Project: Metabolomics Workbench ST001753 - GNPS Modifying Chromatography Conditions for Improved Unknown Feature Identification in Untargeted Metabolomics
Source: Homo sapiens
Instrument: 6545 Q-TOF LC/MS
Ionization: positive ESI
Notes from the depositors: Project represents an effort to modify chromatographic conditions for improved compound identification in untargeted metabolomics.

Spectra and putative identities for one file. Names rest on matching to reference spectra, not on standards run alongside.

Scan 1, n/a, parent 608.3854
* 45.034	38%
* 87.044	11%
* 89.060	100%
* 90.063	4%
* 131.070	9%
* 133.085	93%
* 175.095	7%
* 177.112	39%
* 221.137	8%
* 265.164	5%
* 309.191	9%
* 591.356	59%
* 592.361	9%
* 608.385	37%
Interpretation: C26H54O14, [M+NH4]+: HO-PEG13-OH or an isomer (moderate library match). OCCOCCOCCOCCOCCOCCOCCOCCOCCOCCOCCOCCOCCO.
Peak formulas, by exact mass: m/z 87.044 C4H7O2+; m/z 89.060 C4H9O2+; m/z 133.085 C6H13O3+; m/z 177.112 C8H17O4+; m/z 221.137 C10H21O5+; m/z 265.164 C12H25O6+; m/z 309.191 C14H29O7+; m/z 608.385 precursor

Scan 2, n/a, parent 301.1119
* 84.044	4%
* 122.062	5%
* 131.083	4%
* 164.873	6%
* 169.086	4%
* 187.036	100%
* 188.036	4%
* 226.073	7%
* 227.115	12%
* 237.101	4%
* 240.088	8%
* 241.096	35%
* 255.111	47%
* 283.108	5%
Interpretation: Unassigned.

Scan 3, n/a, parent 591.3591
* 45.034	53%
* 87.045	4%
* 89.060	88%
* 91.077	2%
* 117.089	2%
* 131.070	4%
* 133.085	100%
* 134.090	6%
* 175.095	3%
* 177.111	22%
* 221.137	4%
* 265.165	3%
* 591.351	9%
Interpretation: Formula C26H54O14, ion [M+H]+. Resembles HO-PEG13-OH (OCCOCCOCCOCCOCCOCCOCCOCCOCCOCCOCCOCCOCCO) but not peak for peak; possibly an isomer.
Peak formulas, by exact mass: m/z 87.045 C4H7O2+; m/z 89.060 C4H9O2+; m/z 131.070 C6H11O3+; m/z 133.085 C6H13O3+; m/z 177.111 C8H17O4+; m/z 265.165 C12H25O6+; m/z 591.351 precursor

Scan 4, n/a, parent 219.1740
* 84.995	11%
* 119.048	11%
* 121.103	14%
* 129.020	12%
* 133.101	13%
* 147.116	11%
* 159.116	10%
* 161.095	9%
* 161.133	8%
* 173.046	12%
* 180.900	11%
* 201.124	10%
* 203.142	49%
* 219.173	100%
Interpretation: Ion formula C15H23O+; adduct and structure open.
Peak formulas, by exact mass: m/z 119.048 C8H7O+; m/z 133.101 C10H13+ (loss of C5H10O); m/z 147.116 C11H15+ (loss of C4H8O); m/z 159.116 C12H15+ (loss of C3H8O); m/z 161.095 C11H13O+ (loss of C4H10); m/z 161.133 C12H17+ (loss of C3H6O); m/z 203.142 C14H19O+ (loss of CH4); m/z 219.173 precursor
Chance of each structure for C15H24O2 [M+H-H2O]+: 3,5-Di-tert-butyl-4-hydroxybenzyl alcohol, CC(C)(C)c1cc(CO)cc(C(C)(C)C)c1O, p=10%; none of these, p=90%

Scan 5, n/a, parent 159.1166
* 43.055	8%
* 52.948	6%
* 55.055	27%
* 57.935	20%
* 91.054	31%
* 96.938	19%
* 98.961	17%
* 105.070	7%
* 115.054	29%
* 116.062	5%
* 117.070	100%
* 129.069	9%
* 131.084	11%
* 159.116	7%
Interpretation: Ion formula C12H15+; adduct and structure open.
Peak formulas, by exact mass: m/z 43.055 C3H7+; m/z 55.055 C4H7+; m/z 91.054 C7H7+ (loss of C5H8); m/z 105.070 C8H9+ (loss of C4H6); m/z 115.054 C9H7+ (loss of C3H8); m/z 117.070 C9H9+ (loss of C3H6); m/z 129.069 C10H9+ (loss of C2H6); m/z 159.116 precursor

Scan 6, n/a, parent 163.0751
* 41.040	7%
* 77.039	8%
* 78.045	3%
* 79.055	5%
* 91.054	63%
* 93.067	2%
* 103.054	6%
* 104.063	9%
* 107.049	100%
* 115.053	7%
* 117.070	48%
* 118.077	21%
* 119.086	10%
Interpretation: Ion formula C10H11O2+; adduct and structure open.
Peak formulas, by exact mass: m/z 77.039 C6H5+ (loss of C4H6O2); m/z 79.055 C6H7+ (loss of C4H4O2); m/z 91.054 C7H7+ (loss of C3H4O2); m/z 103.054 C8H7+ (loss of C2H4O2); m/z 107.049 C7H7O+ (loss of C3H4O); m/z 115.053 C9H7+ (loss of CH4O2); m/z 117.070 C9H9+ (loss of CH2O2); m/z 118.077 C9H10+•; m/z 119.086 C9H11+ (loss of CO2)

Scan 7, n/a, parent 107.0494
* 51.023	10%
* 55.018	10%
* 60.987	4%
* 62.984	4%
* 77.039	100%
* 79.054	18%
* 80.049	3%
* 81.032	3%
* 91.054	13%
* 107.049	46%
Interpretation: Ion formula C7H7O+; adduct and structure open.
Peak formulas, by exact mass: m/z 51.023 C4H3+ (loss of C3H4O); m/z 55.018 C3H3O+ (loss of C4H4); m/z 77.039 C6H5+ (loss of CH2O); m/z 79.054 C6H7+ (loss of CO); m/z 107.049 precursor

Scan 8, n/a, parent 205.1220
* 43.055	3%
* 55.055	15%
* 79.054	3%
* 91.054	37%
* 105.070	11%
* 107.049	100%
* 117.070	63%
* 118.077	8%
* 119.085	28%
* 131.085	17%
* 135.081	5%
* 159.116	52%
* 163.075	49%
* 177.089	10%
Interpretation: Ion formula C13H17O2+; adduct and structure open. Likely class: Phenylpropanoic acids.
Peak formulas, by exact mass: m/z 55.055 C4H7+; m/z 91.054 C7H7+; m/z 105.070 C8H9+; m/z 107.049 C7H7O+ (loss of C6H10O); m/z 117.070 C9H9+ (loss of C4H8O2); m/z 119.085 C9H11+ (loss of C4H6O2); m/z 131.085 C10H11+ (loss of C3H6O2); m/z 135.081 C9H11O+ (loss of C4H6O); m/z 159.116 C12H15+ (loss of CH2O2); m/z 163.075 C10H11O2+ (loss of C3H6)

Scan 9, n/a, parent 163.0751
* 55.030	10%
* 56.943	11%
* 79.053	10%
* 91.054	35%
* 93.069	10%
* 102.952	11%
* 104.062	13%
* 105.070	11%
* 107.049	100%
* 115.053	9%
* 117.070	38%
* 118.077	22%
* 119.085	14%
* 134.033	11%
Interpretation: Ion formula C10H11O2+; adduct and structure open.
Peak formulas, by exact mass: m/z 91.054 C7H7+ (loss of C3H4O2); m/z 93.069 C7H9+ (loss of C3H2O2); m/z 104.062 C8H8+•; m/z 105.070 C8H9+ (loss of C2H2O2); m/z 107.049 C7H7O+ (loss of C3H4O); m/z 117.070 C9H9+ (loss of CH2O2); m/z 118.077 C9H10+•; m/z 119.085 C9H11+ (loss of CO2)

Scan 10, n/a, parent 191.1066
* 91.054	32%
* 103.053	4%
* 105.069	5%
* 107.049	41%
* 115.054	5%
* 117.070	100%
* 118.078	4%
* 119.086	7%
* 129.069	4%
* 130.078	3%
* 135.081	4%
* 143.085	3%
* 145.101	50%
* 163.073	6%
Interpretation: Ion formula C12H15O2+; adduct and structure open.
Peak formulas, by exact mass: m/z 91.054 C7H7+; m/z 105.069 C8H9+ (loss of C4H6O2); m/z 107.049 C7H7O+ (loss of C5H8O); m/z 115.054 C9H7+ (loss of C3H8O2); m/z 117.070 C9H9+ (loss of C3H6O2); m/z 119.086 C9H11+ (loss of C3H4O2); m/z 129.069 C10H9+ (loss of C2H6O2); m/z 135.081 C9H11O+ (loss of C3H4O); m/z 145.101 C11H13+ (loss of CH2O2)

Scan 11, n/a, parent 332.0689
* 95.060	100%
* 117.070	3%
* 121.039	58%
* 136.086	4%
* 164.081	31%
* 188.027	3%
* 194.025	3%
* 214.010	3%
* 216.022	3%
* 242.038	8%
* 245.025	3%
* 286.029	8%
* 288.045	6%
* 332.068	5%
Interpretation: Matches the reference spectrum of Piroxicam. Formula C15H13N3O4S, ion [M+H]+, structure CN1C(C(O)=Nc2ccccn2)=C(O)c2ccccc2S1(=O)=O. The spectrum does not separate it from COC(=O)Nc1nc2ccc(S(=O)(=O)c3ccccc3)cc2[nH]1. Belongs to Organoheterocyclic compounds / Benzothiazines.
Peak formulas, by exact mass: m/z 95.060 C5H7N2+; m/z 121.039 C6H5N2O+; m/z 136.086 C7H10N3+; m/z 164.081 C8H10N3O+; m/z 332.068 precursor

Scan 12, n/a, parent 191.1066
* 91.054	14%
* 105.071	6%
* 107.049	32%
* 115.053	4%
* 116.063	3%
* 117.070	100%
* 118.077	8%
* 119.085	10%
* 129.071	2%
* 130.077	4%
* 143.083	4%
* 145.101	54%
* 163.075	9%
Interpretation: Ion formula C12H15O2+; adduct and structure open.
Peak formulas, by exact mass: m/z 91.054 C7H7+; m/z 105.071 C8H9+ (loss of C4H6O2); m/z 107.049 C7H7O+ (loss of C5H8O); m/z 115.053 C9H7+ (loss of C3H8O2); m/z 117.070 C9H9+ (loss of C3H6O2); m/z 119.085 C9H11+ (loss of C3H4O2); m/z 145.101 C11H13+ (loss of CH2O2); m/z 163.075 C10H11O2+ (loss of C2H4)
